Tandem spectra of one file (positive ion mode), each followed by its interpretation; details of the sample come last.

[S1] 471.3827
95.084, 38% = C7H11+
109.101, 38% = C8H13+
121.101, 42%
149.133, 51%
161.130, 49%
163.147, 91% = C12H19+
175.148, 49% = C13H19+
187.148, 67% = C14H19+
201.164, 51% = C15H21+
325.288, 96%
343.298, 42%
453.367, 61%
455.350, 45%
471.379, 100% = precursor
Interpretation: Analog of Soyaspongenol C (CC1(C)C=CC2(C)CCC3(C)C(=CCC4C5(C)CCC(O)C(C)(CO)C5CCC43C)C2C1); mass difference +30.0106, +CH2O. Formula C31H50O3, [M+H]+. The scaffold is a hypothesis. Retention 622 s.

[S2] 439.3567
109.100, 7% = C8H13+
123.117, 6%
147.080, 13% = C10H11O+
187.111, 10% = C13H15O+
193.157, 8% = C13H21O+
269.190, 9%
285.219, 5% = C20H29O+ (loss of C10H18O)
287.197, 9%
299.237, 7%
327.231, 6% = C22H31O2+ (loss of C8H16)
403.334, 9% = C30H43+ (loss of 2 H2O)
421.344, 28% = C30H45O+ (loss of H2O)
422.348, 8%
439.355, 100% = precursor
Interpretation: Ion formula C30H47O2+; adduct and structure open. Retention 623 s.

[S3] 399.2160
135.079, 17% = C9H11O+
163.075, 57% = C10H11O2+
171.119, 6%
195.115, 10% = C15H15+
214.134, 6% = C15H18O+•
253.121, 13% = C17H17O2+ (loss of C7H14O3)
269.119, 7%
271.133, 19%
283.168, 17% = C19H23O2+ (loss of C5H8O3)
293.150, 15%
311.161, 41%
329.172, 20% = C20H25O4+ (loss of C4H6O)
381.202, 9%
399.215, 100% = precursor
Interpretation: Ion formula C24H31O5+; adduct and structure open. Retention 631 s.

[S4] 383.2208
135.079, 12% = C9H11O+
163.075, 15% = C10H11O2+
173.096, 18% = C12H13O+
201.091, 8% = C13H13O2+ (loss of C11H18O2)
225.128, 8%
253.120, 11% = C17H17O2+ (loss of C7H14O2)
267.173, 18% = C19H23O+ (loss of C5H8O3)
277.158, 11% = C20H21O+ (loss of C4H10O3)
285.182, 7%
295.169, 70% = C20H23O2+ (loss of C4H8O2)
296.171, 12%
313.178, 100% = C20H25O3+ (loss of C4H6O)
314.184, 15%
383.221, 25% = precursor
Interpretation: Ion formula C24H31O4+; adduct and structure open. Retention 633 s.

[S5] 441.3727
121.098, 16%
147.117, 25% = C11H15+
149.133, 22%
163.147, 19% = C12H19+
165.125, 17%
175.147, 18% = C13H19+
189.126, 17% = C13H17O+
191.139, 18%
205.194, 23% = C15H25+
207.138, 21%
219.210, 20% = C16H27+
299.235, 16% = C21H31O+ (loss of C9H18O)
423.361, 50% = C30H47O+ (loss of H2O)
441.371, 100% = precursor
Interpretation: Ion formula C30H49O2+; adduct and structure open. Retention 637 s.

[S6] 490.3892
95.085, 21% = C7H11+
123.116, 15% = C9H15+
149.132, 24% = C11H17+
163.147, 23% = C12H19+
219.211, 47%
303.229, 22% = C20H31O2+ (loss of C10H21NO2)
409.345, 24% = C29H45O+ (loss of CH7NO3)
427.356, 82% = C29H47O2+ (loss of CH5NO2)
437.342, 19%
445.366, 100% = C29H49O3+ (loss of CH3NO)
446.369, 21%
455.351, 87% = C30H47O3+ (loss of H2O + NH3)
473.361, 85% = C30H49O4+ (loss of NH3)
490.388, 31% = precursor
Interpretation: Ion formula C30H52NO4+; adduct and structure open. Retention 638 s.

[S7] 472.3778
147.118, 7%
187.147, 7% = C14H19+
189.163, 10% = C14H21+
231.176, 10%
243.174, 20% = C17H23O+
249.183, 20% = C16H25O2+
255.172, 10% = C18H23O+
315.231, 11% = C21H31O2+ (loss of C9H19NO)
419.328, 8% = C30H43O+ (loss of 2 H2O + NH3)
421.343, 33%
437.339, 100% = C30H45O2+ (loss of H2O + NH3)
438.344, 18%
455.349, 73% = C30H47O3+ (loss of NH3)
456.354, 11%
Interpretation: Ion formula C30H50NO3+; adduct and structure open. Retention 640 s.

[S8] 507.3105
107.049, 31% = C7H7O+
177.127, 100% = C12H17O+
253.121, 13% = C17H17O2+
255.139, 11%
267.173, 32% = C19H23O+
277.157, 12% = C20H21O+
283.168, 8% = C19H23O2+
285.184, 12% = C19H25O2+
295.168, 87% = C20H23O2+
296.169, 8%
313.179, 79% = C20H25O3+ (loss of C12H18O2)
314.179, 8%
489.299, 14% = C32H41O4+ (loss of H2O)
507.308, 13% = precursor
Interpretation: Ion formula C32H43O5+; adduct and structure open. Retention 643 s.

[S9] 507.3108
107.049, 22% = C7H7O+
177.127, 100% = C12H17O+
225.127, 9% = C16H17O+
253.122, 10% = C17H17O2+
255.138, 11%
267.174, 31% = C19H23O+
277.158, 12% = C20H21O+
285.184, 13% = C19H25O2+
295.168, 90% = C20H23O2+
296.171, 11%
313.179, 66% = C20H25O3+ (loss of C12H18O2)
314.181, 9%
489.299, 13% = C32H41O4+ (loss of H2O)
507.307, 15% = precursor
Interpretation: Ion formula C32H43O5+; adduct and structure open. Retention 644 s.

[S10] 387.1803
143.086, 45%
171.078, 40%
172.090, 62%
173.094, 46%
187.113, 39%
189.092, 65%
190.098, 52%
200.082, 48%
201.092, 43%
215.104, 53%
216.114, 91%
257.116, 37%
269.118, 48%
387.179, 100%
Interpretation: Not annotated. Retention 646 s.

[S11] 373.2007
159.079, 10% = C11H11O+
161.095, 10% = C11H13O+
189.090, 11% = C12H13O2+ (loss of C10H16O3)
217.121, 10% = C14H17O2+ (loss of C8H12O3)
253.120, 8% = C17H17O2+ (loss of C5H12O3)
267.172, 13% = C19H23O+ (loss of C3H6O4)
277.159, 9% = C20H21O+ (loss of C2H8O4)
285.184, 7% = C19H25O2+ (loss of C3H4O3)
295.167, 52% = C20H23O2+ (loss of C2H6O3)
296.172, 10%
313.179, 100% = C20H25O3+ (loss of C2H4O2)
314.180, 18%
355.189, 8% = C22H27O4+ (loss of H2O)
373.199, 9% = precursor
Interpretation: Ion formula C22H29O5+; adduct and structure open. Retention 648 s.

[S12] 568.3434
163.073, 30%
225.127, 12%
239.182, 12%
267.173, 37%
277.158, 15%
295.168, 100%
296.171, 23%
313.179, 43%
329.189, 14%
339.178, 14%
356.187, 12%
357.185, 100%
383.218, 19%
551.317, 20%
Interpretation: No annotation. Retention 649 s.

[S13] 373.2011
161.095, 11% = C11H13O+
189.090, 15% = C12H13O2+ (loss of C10H16O3)
199.111, 7% = C14H15O+ (loss of C8H14O4)
227.143, 8% = C16H19O+ (loss of C6H10O4)
253.122, 9% = C17H17O2+ (loss of C5H12O3)
267.173, 13% = C19H23O+ (loss of C3H6O4)
277.159, 11%
285.183, 7% = C19H25O2+ (loss of C3H4O3)
295.168, 58% = C20H23O2+ (loss of C2H6O3)
296.171, 10%
313.180, 100% = C20H25O3+ (loss of C2H4O2)
314.181, 19%
355.187, 6% = C22H27O4+ (loss of H2O)
373.199, 16% = precursor
Interpretation: Ion formula C22H29O5+; adduct and structure open. Retention 650 s.

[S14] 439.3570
109.101, 17% = C8H13+
121.101, 11%
133.101, 17%
135.115, 17% = C10H15+
149.132, 11% = C11H17+
161.131, 17%
175.145, 12%
177.163, 11% = C13H21+
189.162, 13% = C14H21+
191.178, 22% = C14H23+
203.178, 33% = C15H23+
217.195, 14% = C16H25+
421.342, 17%
439.353, 100% = precursor
Interpretation: Ion formula C30H47O2+; adduct and structure open. Retention 651 s.

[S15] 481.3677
109.100, 4% = C8H13+
121.102, 3%
187.148, 3% = C14H19+
203.144, 2%
217.194, 5% = C16H25+
277.182, 2%
285.222, 3%
297.183, 4% = C20H25O2+ (loss of C12H24O)
315.194, 3% = C20H27O3+ (loss of C12H22)
403.334, 5% = C30H43+ (loss of C2H6O3)
421.344, 16% = C30H45O+ (loss of C2H4O2)
422.347, 2%
463.355, 8% = C32H47O2+ (loss of H2O)
481.366, 100% = precursor
Interpretation: Ion formula C32H49O3+; adduct and structure open. Retention 652 s.

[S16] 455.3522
109.100, 4% = C8H13+
111.117, 3% = C8H15+
123.118, 3%
175.148, 3% = C13H19+
191.178, 3% = C14H23+
205.192, 5%
207.136, 4% = C13H19O2+
237.149, 2%
249.147, 4% = C15H21O3+
395.290, 5%
419.329, 3% = C30H43O+ (loss of 2 H2O)
437.339, 27% = C30H45O2+ (loss of H2O)
438.341, 7%
455.350, 100% = precursor
Interpretation: Ion formula C30H47O3+; adduct and structure open. Retention 653 s.

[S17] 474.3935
109.100, 8% = C8H13+
147.115, 9% = C11H15+
187.147, 8% = C14H19+
189.166, 9%
191.180, 11%
203.179, 17% = C15H23+
205.195, 8% = C15H25+
349.288, 12%
367.298, 51%
385.310, 26% = C26H41O2+ (loss of C4H11NO)
439.357, 100% = C30H47O2+ (loss of H2O + NH3)
440.357, 24%
457.366, 26% = C30H49O3+ (loss of NH3)
474.389, 16% = precursor
Interpretation: Ion C30H52NO3+, likely [M+NH4]+ of C30H48O3; structure open. Retention 656 s.

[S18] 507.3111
107.049, 33% = C7H7O+
177.127, 96% = C12H17O+
253.122, 10% = C17H17O2+
255.136, 13% = C17H19O2+
267.174, 35% = C19H23O+
277.158, 16% = C20H21O+
283.168, 12% = C19H23O2+
285.183, 14% = C19H25O2+
295.169, 100% = C20H23O2+
296.173, 14%
313.179, 85% = C20H25O3+ (loss of C12H18O2)
314.181, 9%
489.298, 11% = C32H41O4+ (loss of H2O)
507.308, 14% = precursor
Interpretation: Ion formula C32H43O5+; adduct and structure open. Retention 659 s.

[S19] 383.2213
135.080, 8% = C9H11O+
145.101, 8% = C11H13+
173.095, 26% = C12H13O+
201.090, 14% = C13H13O2+ (loss of C11H18O2)
203.107, 10%
239.141, 9% = C17H19O+ (loss of C7H12O3)
253.124, 13%
267.174, 25% = C19H23O+ (loss of C5H8O3)
277.158, 8% = C20H21O+ (loss of C4H10O3)
295.168, 65% = C20H23O2+ (loss of C4H8O2)
296.172, 9%
313.179, 100% = C20H25O3+ (loss of C4H6O)
314.183, 13%
383.218, 16% = precursor
Interpretation: Ion formula C24H31O4+; adduct and structure open. Retention 662 s.

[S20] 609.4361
157.101, 6% = C12H13+
159.116, 6% = C12H15+
177.127, 7% = C12H17O+
191.053, 6% = C7H11O6+
235.112, 6%
249.127, 15% = C18H17O+
250.134, 6%
267.136, 9% = C18H19O2+
383.365, 10% = C28H47+
393.349, 56%
394.353, 9%
411.360, 100% = C29H47O+ (loss of C6H14O7)
412.365, 16%
429.371, 24% = C29H49O2+ (loss of C6H12O6)
Interpretation: Ion C35H61O8+, likely [M+H]+ of C35H60O8; structure open. Retention 663 s.

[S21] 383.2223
145.099, 9% = C11H13+
163.075, 7% = C10H11O2+
173.095, 22% = C12H13O+
201.091, 12% = C13H13O2+ (loss of C11H18O2)
225.127, 8% = C16H17O+ (loss of C8H14O3)
239.142, 8% = C17H19O+ (loss of C7H12O3)
253.121, 16% = C17H17O2+ (loss of C7H14O2)
267.173, 18% = C19H23O+ (loss of C5H8O3)
277.157, 11% = C20H21O+ (loss of C4H10O3)
295.168, 67% = C20H23O2+ (loss of C4H8O2)
296.171, 11%
313.179, 100% = C20H25O3+ (loss of C4H6O)
314.181, 13%
383.220, 19% = precursor
Interpretation: Ion formula C24H31O4+; adduct and structure open. Retention 663 s.

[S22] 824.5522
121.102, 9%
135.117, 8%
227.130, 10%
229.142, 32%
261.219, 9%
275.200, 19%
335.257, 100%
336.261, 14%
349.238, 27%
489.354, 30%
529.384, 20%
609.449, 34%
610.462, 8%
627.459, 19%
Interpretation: No confident match or formula. Retention 666 s.

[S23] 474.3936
95.084, 15%
109.101, 15% = C8H13+
135.114, 14%
191.179, 15% = C14H23+
357.276, 49% = C24H37O2+ (loss of C6H15NO)
358.280, 15%
367.298, 32%
385.306, 86%
421.343, 15% = C30H45O+ (loss of 2 H2O + NH3)
439.353, 100% = C30H47O2+ (loss of H2O + NH3)
440.356, 18%
455.351, 16%
456.356, 24% = C30H48O3+•
457.367, 45%
Interpretation: Ion C30H52NO3+, likely [M+NH4]+ of C30H48O3; structure open. Retention 671 s.

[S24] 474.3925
109.100, 19% = C8H13+
135.116, 15% = C10H15+
147.116, 13% = C11H15+
203.179, 14% = C15H23+
215.179, 13% = C16H23+
357.276, 25% = C24H37O2+ (loss of C6H15NO)
367.301, 19%
385.309, 44% = C26H41O2+ (loss of C4H11NO)
439.354, 100% = C30H47O2+ (loss of H2O + NH3)
440.358, 17%
455.349, 15%
456.352, 22%
456.357, 24% = C30H48O3+•
457.363, 50% = C30H49O3+ (loss of NH3)
Interpretation: Ion C30H52NO3+, likely [M+NH4]+ of C30H48O3; structure open. Retention 672 s.

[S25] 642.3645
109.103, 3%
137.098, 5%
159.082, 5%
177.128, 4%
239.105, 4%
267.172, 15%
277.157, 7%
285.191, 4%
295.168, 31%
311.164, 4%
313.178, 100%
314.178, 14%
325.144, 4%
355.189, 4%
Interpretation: No annotation. Retention 675 s.

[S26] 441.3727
121.100, 2%
149.132, 2%
177.163, 4%
191.179, 5% = C14H23+
193.160, 2%
201.164, 2%
205.158, 2%
215.180, 1%
219.173, 100% = C15H23O+
220.178, 13%
233.189, 9% = C16H25O+
423.361, 10% = C30H47O+ (loss of H2O)
424.366, 2%
441.370, 79% = precursor
Interpretation: Ion formula C30H49O2+; adduct and structure open. Retention 677 s.

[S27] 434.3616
159.079, 7% = C11H11O+
177.163, 4% = C13H21+
179.105, 4%
181.123, 4%
193.122, 6% = C12H17O2+
195.138, 4%
205.194, 33% = C15H25+
206.197, 5%
207.136, 6% = C13H19O2+
219.213, 5%
399.324, 100% = C27H43O2+ (loss of H2O + NH3)
400.328, 20%
416.322, 4%
417.335, 13% = C27H45O3+ (loss of NH3)
Interpretation: Ion C27H48NO3+, likely [M+NH4]+ of C27H44O3; structure open. Retention 679 s.
Possible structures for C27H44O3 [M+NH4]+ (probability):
CCC1(C)CCCC2(C)C1CCC1(C)C2CC(O)C2(C)C3C(=O)OC(C)C3CCC12 (in silico) (8%)
3-Epicabraleahydroxylactone, CC1(C2CCC3(C)C2CCC2C4(C)CCC(O)C(C)(C)C4CCC23C)CCC(=O)O1 (7%)
CCC1C(=O)C2C3CCC(C(C)CCC(=O)O)C3(C)CCC2C2(C)CCC(C)CC12 (3%)
none of these (82%)

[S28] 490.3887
95.085, 23% = C7H11+
105.069, 9% = C8H9+
135.116, 11% = C10H15+
147.117, 9% = C11H15+
159.118, 10%
161.132, 34%
175.146, 12%
195.135, 9%
357.277, 100% = C24H37O2+ (loss of C6H15NO2)
358.281, 17%
397.308, 35% = C27H41O2+ (loss of C3H11NO2)
455.353, 27%
473.360, 15% = C30H49O4+ (loss of NH3)
490.389, 12% = precursor
Interpretation: Ion C30H52NO4+, likely [M+NH4]+ of C30H48O4; structure open. Retention 685 s.

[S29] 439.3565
109.100, 9% = C8H13+
121.101, 5%
147.118, 4%
161.132, 4%
175.148, 6%
193.157, 9% = C13H21O+
217.195, 6%
219.171, 10%
235.168, 4% = C15H23O2+
285.215, 4%
403.333, 9% = C30H43+ (loss of 2 H2O)
421.344, 39% = C30H45O+ (loss of H2O)
422.348, 8%
439.354, 100% = precursor
Interpretation: Ion formula C30H47O2+; adduct and structure open. Retention 689 s.
Possible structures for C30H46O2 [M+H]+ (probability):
CC(C)C1CCC2(C)CCC3(C)C(=CCC4C5(C)CCC(=O)C(C)(C=O)C5CCC43C)C12 (10%)
Cornusalterin L, CC(C)=CC1CC(C2CCC3(C)C4=CCC5C(C)(C)C(=O)CCC5(C)C4CCC23C)CO1 (4%)
CC1=CCC2(C=O)CCC3(C)C(CCC4C5(C)CCC(=O)C(C)(C)C5CCC43C)C2C1C (4%)
none of these (82%)

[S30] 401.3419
119.085, 5% = C9H11+
135.080, 7% = C9H11O+
147.116, 12% = C11H15+
163.111, 26% = C11H15O+
165.127, 8% = C11H17O+
177.163, 6% = C13H21+
181.122, 9% = C11H17O2+
191.143, 5% = C13H19O+
219.210, 7% = C16H27+ (loss of C11H18O2)
295.167, 14%
313.179, 19%
383.330, 70% = C27H43O+ (loss of H2O)
384.332, 15%
401.340, 100% = precursor
Interpretation: Ion formula probably C27H45O2+. Retention 692 s.

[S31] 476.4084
95.085, 14% = C7H11+
161.133, 17%
163.144, 13%
175.148, 10% = C13H19+
177.163, 13% = C13H21+
179.141, 11%
189.164, 17% = C14H21+
191.180, 35%
203.179, 19% = C15H23+
217.195, 15% = C16H25+
441.369, 100% = C30H49O2+ (loss of H2O + NH3)
442.373, 20%
459.381, 59% = C30H51O3+ (loss of NH3)
460.388, 13% = C30H52O3+•
Interpretation: Ion C30H54NO3+, likely [M+NH4]+ of C30H50O3; structure open. Retention 693 s.

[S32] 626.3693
107.049, 15% = C7H7O+
149.096, 29% = C10H13O+
267.171, 7%
277.158, 33% = C20H21O+
295.169, 100% = C20H23O2+
296.172, 12%
313.179, 14% = C20H25O3+
337.179, 28% = C22H25O3+
355.188, 18% = C22H27O4+
365.209, 25% = C24H29O3+
383.219, 12% = C24H31O4+
425.230, 7% = C26H33O5+
443.242, 41% = C26H35O6+ (loss of C10H17NO2)
444.244, 7%
Interpretation: Ion C36H52NO8+, likely [M+NH4]+ of C36H48O8; structure open. Class: Prenol lipids. Retention 695 s.

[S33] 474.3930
109.101, 14% = C8H13+
149.133, 14%
161.132, 17%
175.148, 17% = C13H19+
187.147, 23% = C14H19+
189.163, 19% = C14H21+
191.179, 18%
201.163, 31% = C15H21+
297.256, 19% = C22H33+ (loss of C8H19NO3)
421.346, 18% = C30H45O+ (loss of 2 H2O + NH3)
439.355, 100% = C30H47O2+ (loss of H2O + NH3)
440.359, 19%
457.365, 28% = C30H49O3+ (loss of NH3)
474.392, 50% = precursor
Interpretation: Ion C30H52NO3+, likely [M+NH4]+ of C30H48O3; structure open. Retention 701 s.

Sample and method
Species: Euphorbia amygdaloides
Instrument: Maxis II q-TOF
Preparation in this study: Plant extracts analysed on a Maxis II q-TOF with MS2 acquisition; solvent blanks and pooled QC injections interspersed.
Dataset: Various plant parts
Keywords: Euphorbia, LC-MS
